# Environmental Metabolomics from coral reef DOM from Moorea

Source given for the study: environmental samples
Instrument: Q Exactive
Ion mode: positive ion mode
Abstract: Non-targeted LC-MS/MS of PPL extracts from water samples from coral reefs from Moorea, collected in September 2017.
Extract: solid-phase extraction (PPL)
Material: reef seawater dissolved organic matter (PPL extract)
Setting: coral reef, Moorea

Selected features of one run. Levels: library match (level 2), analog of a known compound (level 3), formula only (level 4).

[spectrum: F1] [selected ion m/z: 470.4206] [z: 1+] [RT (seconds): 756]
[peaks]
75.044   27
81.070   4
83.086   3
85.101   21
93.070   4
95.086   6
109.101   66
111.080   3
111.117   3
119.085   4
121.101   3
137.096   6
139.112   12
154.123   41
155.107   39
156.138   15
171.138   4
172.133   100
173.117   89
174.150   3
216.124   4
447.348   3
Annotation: Composition C28H56NO4+; not identified further.
Annotated peaks: 216.124 C10H18NO4+; 173.117 C9H17O3+; 172.133 C9H18NO2+; 171.138 C10H19O2+; 156.138 C9H18NO+; 155.107 C9H15O2+; 154.123 C9H16NO+; 139.112 C9H15O+; 137.096 C9H13O+; 119.085 C9H11+; 109.101 C8H13+; 95.086 C7H11+; 85.101 C6H13+; 75.044 C3H7O2+

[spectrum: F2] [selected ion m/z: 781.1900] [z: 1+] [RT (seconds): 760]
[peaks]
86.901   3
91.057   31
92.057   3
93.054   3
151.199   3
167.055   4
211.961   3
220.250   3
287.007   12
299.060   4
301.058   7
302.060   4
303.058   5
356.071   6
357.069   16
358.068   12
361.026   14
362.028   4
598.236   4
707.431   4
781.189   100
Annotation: No confident match or formula.

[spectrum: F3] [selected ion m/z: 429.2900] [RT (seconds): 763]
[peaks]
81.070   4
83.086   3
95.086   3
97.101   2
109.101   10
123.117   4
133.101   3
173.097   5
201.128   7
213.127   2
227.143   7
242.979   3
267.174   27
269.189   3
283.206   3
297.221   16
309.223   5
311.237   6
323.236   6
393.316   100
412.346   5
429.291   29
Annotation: Unknown.

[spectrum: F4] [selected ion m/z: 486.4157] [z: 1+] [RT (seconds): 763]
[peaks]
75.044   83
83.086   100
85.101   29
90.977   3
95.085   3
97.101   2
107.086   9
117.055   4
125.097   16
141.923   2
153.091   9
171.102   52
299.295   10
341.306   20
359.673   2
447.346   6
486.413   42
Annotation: Composition C28H56NO5+; not identified further.
Annotated peaks: 486.413 C28H56NO5+ (precursor); 341.306 C21H41O3+; 299.295 C19H39O2+; 171.102 C9H15O3+; 153.091 C9H13O2+; 125.097 C8H13O+; 107.086 C8H11+; 85.101 C6H13+; 83.086 C6H11+; 75.044 C3H7O2+

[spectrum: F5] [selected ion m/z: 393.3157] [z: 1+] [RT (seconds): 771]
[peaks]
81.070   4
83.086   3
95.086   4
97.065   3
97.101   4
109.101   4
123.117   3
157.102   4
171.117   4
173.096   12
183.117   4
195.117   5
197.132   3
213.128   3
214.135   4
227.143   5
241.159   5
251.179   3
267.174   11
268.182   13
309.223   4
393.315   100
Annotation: Ion formula probably C28H41O+.
Annotated peaks: 393.315 C28H41O+ (precursor); 268.182 C19H24O+•; 267.174 C19H23O+; 251.179 C19H23+; 241.159 C17H21O+; 227.143 C16H19O+; 214.135 C15H18O+•; 213.128 C15H17O+; 197.132 C15H17+; 195.117 C15H15+; 183.117 C14H15+; 173.096 C12H13O+; 171.117 C13H15+; 157.102 C12H13+; 123.117 C9H15+; 109.101 C8H13+; 97.101 C7H13+; 97.065 C6H9O+; 95.086 C7H11+; 83.086 C6H11+; 81.070 C6H9+

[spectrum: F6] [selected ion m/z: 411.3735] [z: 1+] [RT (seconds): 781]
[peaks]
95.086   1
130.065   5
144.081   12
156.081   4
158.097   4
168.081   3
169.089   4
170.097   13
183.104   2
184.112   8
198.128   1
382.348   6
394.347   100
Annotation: C28H47N2+; most likely C28H46N2 as [M+H]+. No structure assigned. Class: Indoles and derivatives.
Ranked candidates for C28H46N2 [M+H]+: 0.45 1-heptadecyl-2,3,4,9-tetrahydro-1H-pyrido[3,4-b]indole, CCCCCCCCCCCCCCCCCC1NCCc2c1[nH]c1ccccc21; 0.03 CCCCCCCCCCCCCCCCC1(C)NCCc2c1[nH]c1ccccc21 (in silico); 0.52 other
Annotated peaks: 394.347 C28H44N+ loss of NH3; 382.348 C27H44N+ loss of CH3N; 184.112 C13H14N+; 170.097 C12H12N+; 156.081 C11H10N+; 144.081 C10H10N+; 130.065 C9H8N+

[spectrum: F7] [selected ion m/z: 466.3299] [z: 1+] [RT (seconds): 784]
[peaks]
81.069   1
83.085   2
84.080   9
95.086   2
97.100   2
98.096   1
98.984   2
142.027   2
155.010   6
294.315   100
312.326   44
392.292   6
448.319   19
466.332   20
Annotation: C23H49NO6P+; most likely C23H48NO6P as [M+H]+. No structure assigned. Class: Glycerophospholipids.
Annotated peaks: 466.332 C23H49NO6P+ (precursor); 448.319 C23H47NO5P+ loss of H2O; 392.292 C20H43NO4P+ loss of C3H6O2; 312.326 C20H42NO+; 294.315 C20H40N+; 155.010 C3H8O5P+; 84.080 C5H10N+

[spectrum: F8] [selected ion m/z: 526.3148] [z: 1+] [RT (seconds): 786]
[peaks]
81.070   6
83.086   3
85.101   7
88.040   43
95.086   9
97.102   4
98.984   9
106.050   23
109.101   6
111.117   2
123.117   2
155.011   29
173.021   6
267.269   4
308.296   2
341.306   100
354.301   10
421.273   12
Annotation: C24H48NO9P, [M+H]+: LPS 18:0 or an isomer (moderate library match). Branching and the place of the chain on the backbone are not determined. Compound class: lysophosphatidylserine.
Annotated peaks: 421.273 C21H42O6P+; 354.301 C21H40NO3+; 341.306 C21H41O3+; 267.269 C18H35O+; 173.021 C3H10O6P+; 155.011 C3H8O5P+; 123.117 C9H15+; 111.117 C8H15+; 109.101 C8H13+; 106.050 C3H8NO3+; 98.984 H4O4P+; 97.102 C7H13+; 95.086 C7H11+
